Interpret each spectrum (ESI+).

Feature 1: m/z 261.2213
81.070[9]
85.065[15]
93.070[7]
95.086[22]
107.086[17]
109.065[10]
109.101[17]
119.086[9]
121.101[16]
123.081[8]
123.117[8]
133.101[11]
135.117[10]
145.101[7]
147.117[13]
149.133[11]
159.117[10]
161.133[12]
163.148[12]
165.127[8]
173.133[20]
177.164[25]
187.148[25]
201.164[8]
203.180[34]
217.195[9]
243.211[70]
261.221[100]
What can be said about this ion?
The ion is C18H29O+. Observed at 5.0 min.
Peaks: 261.221 = C18H29O+ precursor; 243.211 = C18H27+ (loss of H2O); 217.195 = C16H25+ (loss of C2H4O); 203.180 = C15H23+ (loss of C3H6O); 201.164 = C15H21+ (loss of C3H8O); 187.148 = C14H19+ (loss of C4H10O); 177.164 = C13H21+ (loss of C5H8O); 173.133 = C13H17+ (loss of C5H12O); 165.127 = C11H17O+ (loss of C7H12); 163.148 = C12H19+ (loss of C6H10O); 161.133 = C12H17+; 159.117 = C12H15+; 149.133 = C11H17+; 147.117 = C11H15+; 145.101 = C11H13+; 135.117 = C10H15+; 133.101 = C10H13+; 123.117 = C9H15+; 123.081 = C8H11O+; 121.101 = C9H13+; 119.086 = C9H11+; 109.101 = C8H13+; 109.065 = C7H9O+; 107.086 = C8H11+; 95.086 = C7H11+; 93.070 = C7H9+; 85.065 = C5H9O+; 81.070 = C6H9+

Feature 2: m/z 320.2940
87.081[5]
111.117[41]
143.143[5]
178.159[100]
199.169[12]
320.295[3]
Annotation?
The ion is C21H38NO+. Observed at 5.0 min.
Peaks: 320.295 = C21H38NO+ precursor; 178.159 = C12H20N+; 143.143 = C9H19O+; 111.117 = C8H15+; 87.081 = C5H11O+

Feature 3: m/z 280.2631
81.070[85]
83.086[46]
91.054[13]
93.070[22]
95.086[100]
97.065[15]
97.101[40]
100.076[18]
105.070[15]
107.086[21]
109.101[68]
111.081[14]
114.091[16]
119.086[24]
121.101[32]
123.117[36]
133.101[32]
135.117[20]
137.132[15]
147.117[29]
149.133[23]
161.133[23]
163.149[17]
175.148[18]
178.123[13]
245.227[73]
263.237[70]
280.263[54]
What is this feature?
The ion is C18H34NO+. Class: Fatty Acyls. Observed at 5.0 min.
Peaks: 280.263 = C18H34NO+ precursor; 263.237 = C18H31O+ (loss of NH3); 245.227 = C18H29+ (loss of H2O + NH3); 163.149 = C12H19+; 149.133 = C11H17+; 147.117 = C11H15+; 137.132 = C10H17+; 135.117 = C10H15+; 133.101 = C10H13+; 123.117 = C9H15+; 121.101 = C9H13+; 119.086 = C9H11+; 114.091 = C6H12NO+; 111.081 = C7H11O+; 109.101 = C8H13+; 107.086 = C8H11+; 105.070 = C8H9+; 100.076 = C5H10NO+; 97.101 = C7H13+; 97.065 = C6H9O+; 95.086 = C7H11+; 93.070 = C7H9+; 91.054 = C7H7+; 83.086 = C6H11+; 81.070 = C6H9+

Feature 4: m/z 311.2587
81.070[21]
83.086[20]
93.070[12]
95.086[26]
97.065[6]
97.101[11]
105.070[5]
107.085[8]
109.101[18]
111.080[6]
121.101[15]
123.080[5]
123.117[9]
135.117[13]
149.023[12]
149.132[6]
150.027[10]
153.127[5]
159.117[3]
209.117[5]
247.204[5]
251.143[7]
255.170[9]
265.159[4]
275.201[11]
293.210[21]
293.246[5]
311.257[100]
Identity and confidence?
The ion is C19H35O3+. Class: Glycerolipids. Observed at 5.0 min.
Peaks: 311.257 = C19H35O3+ precursor; 293.246 = C19H33O2+ (loss of H2O); 159.117 = C12H15+; 153.127 = C10H17O+; 149.132 = C11H17+; 135.117 = C10H15+; 123.117 = C9H15+; 123.080 = C8H11O+; 121.101 = C9H13+; 111.080 = C7H11O+; 109.101 = C8H13+; 107.085 = C8H11+; 105.070 = C8H9+; 97.101 = C7H13+; 97.065 = C6H9O+; 95.086 = C7H11+; 93.070 = C7H9+; 83.086 = C6H11+; 81.070 = C6H9+

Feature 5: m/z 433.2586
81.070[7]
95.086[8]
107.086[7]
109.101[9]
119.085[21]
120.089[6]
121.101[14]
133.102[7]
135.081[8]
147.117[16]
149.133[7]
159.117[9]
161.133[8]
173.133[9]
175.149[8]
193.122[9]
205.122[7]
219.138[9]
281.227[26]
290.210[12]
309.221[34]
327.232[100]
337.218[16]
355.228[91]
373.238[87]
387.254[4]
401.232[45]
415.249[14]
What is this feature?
Likely formula C25H36O6 ([M+H]+, ion C25H37O6+). Observed at 5.0 min.
Peaks: 415.249 = C25H35O5+ (loss of H2O); 401.232 = C24H33O5+ (loss of CH4O); 373.238 = C23H33O4+ (loss of C2H4O2); 355.228 = C23H31O3+ (loss of C2H6O3); 337.218 = C23H29O2+ (loss of C2H8O4); 327.232 = C22H31O2+; 309.221 = C22H29O+; 281.227 = C21H29+; 219.138 = C14H19O2+; 205.122 = C13H17O2+; 193.122 = C12H17O2+; 175.149 = C13H19+; 173.133 = C13H17+; 161.133 = C12H17+; 159.117 = C12H15+; 149.133 = C11H17+; 147.117 = C11H15+; 135.081 = C9H11O+; 133.102 = C10H13+; 121.101 = C9H13+; 119.085 = C9H11+; 109.101 = C8H13+; 107.086 = C8H11+; 95.086 = C7H11+; 81.070 = C6H9+

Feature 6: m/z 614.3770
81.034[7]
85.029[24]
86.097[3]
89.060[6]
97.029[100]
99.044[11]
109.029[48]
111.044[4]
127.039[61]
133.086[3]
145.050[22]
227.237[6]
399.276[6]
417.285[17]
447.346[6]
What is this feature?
Likely formula C28H52O13 ([M+NH4]+, ion C28H56NO13+). Observed at 5.0 min.
Peaks: 417.285 = C22H41O7+; 227.237 = C15H31O+; 145.050 = C6H9O4+; 127.039 = C6H7O3+; 111.044 = C6H7O2+; 109.029 = C6H5O2+; 99.044 = C5H7O2+; 97.029 = C5H5O2+; 89.060 = C4H9O2+; 85.029 = C4H5O2+; 81.034 = C5H5O+

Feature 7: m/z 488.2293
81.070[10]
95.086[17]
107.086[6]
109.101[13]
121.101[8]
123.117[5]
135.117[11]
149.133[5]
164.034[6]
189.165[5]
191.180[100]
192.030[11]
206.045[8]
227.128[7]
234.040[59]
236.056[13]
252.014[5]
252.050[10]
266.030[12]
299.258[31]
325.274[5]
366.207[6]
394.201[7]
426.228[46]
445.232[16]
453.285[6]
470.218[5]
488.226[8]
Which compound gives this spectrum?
The ion is C26H34NO8+. Observed at 5.0 min.
Peaks: 488.226 = C26H34NO8+ precursor; 470.218 = C26H32NO7+ (loss of H2O); 426.228 = C25H32NO5+ (loss of CH2O3); 394.201 = C24H28NO4+ (loss of C2H6O4); 366.207 = C23H28NO3+; 266.030 = C11H8NO7+; 252.050 = C11H10NO6+; 252.014 = C10H6NO7+; 236.056 = C11H10NO5+; 234.040 = C11H8NO5+; 227.128 = C12H19O4+; 206.045 = C10H8NO4+; 192.030 = C9H6NO4+; 191.180 = C14H23+; 189.165 = C14H21+; 164.034 = C8H6NO3+; 149.133 = C11H17+; 135.117 = C10H15+; 123.117 = C9H15+; 121.101 = C9H13+; 109.101 = C8H13+; 107.086 = C8H11+; 95.086 = C7H11+; 81.070 = C6H9+

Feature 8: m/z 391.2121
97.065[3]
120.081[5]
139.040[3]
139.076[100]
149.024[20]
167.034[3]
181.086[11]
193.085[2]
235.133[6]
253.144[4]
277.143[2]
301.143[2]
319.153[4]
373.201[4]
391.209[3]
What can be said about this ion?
The ion is C22H31O6+. Observed at 5.0 min.
Peaks: 391.209 = C22H31O6+ precursor; 253.144 = C14H21O4+; 235.133 = C14H19O3+; 181.086 = C10H13O3+; 149.024 = C8H5O3+; 139.076 = C8H11O2+

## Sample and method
Source: Amycolatopsis
Instrument: Q-Exactive
Preparation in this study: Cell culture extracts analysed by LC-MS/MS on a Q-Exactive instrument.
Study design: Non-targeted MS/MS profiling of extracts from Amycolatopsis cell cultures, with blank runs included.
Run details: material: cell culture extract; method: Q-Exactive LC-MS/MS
Study: Amycolatopsis Extracts
Tags: Amycolatopsis, LC-MS/MS, extracts
